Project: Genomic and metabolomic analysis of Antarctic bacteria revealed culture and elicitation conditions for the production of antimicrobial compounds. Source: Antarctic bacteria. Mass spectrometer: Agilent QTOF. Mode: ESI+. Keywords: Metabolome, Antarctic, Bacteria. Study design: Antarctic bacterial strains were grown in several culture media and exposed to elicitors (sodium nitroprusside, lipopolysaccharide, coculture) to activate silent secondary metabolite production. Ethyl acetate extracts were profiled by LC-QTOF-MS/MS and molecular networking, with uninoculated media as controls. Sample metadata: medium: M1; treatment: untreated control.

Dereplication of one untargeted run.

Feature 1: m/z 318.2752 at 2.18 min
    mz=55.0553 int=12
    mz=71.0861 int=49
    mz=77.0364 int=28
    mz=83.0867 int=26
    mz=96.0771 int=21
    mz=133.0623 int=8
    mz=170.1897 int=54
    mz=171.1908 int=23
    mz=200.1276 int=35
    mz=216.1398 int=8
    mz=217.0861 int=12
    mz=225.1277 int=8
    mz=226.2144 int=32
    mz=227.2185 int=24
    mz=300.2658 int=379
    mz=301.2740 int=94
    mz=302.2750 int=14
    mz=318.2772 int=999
The ion is C21H36NO+.

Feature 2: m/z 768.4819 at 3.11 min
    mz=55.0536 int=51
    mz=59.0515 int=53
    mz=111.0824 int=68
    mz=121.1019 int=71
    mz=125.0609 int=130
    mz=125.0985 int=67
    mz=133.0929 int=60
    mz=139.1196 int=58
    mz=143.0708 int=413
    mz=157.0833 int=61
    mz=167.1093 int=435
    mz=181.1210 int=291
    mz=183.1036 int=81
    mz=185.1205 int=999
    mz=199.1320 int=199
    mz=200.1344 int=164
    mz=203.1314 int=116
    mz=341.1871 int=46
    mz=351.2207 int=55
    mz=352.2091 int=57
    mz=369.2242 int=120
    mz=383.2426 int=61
The ion is C41H70NO12+.

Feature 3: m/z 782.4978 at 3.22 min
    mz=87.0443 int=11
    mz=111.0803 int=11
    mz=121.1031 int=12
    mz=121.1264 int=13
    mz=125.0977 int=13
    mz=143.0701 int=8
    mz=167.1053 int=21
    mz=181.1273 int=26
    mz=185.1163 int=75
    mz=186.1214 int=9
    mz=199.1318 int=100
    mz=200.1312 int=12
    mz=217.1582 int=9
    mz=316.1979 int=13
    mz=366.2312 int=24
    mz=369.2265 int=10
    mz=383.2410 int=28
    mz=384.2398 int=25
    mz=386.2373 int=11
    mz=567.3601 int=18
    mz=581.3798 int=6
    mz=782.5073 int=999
The ion is C42H72NO12+. Likely class: Macrolides and analogues.

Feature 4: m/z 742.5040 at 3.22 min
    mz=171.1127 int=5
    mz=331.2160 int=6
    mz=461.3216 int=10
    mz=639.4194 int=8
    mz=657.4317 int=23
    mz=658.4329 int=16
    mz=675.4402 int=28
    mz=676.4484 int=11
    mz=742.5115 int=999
The ion is C40H72NO11+.
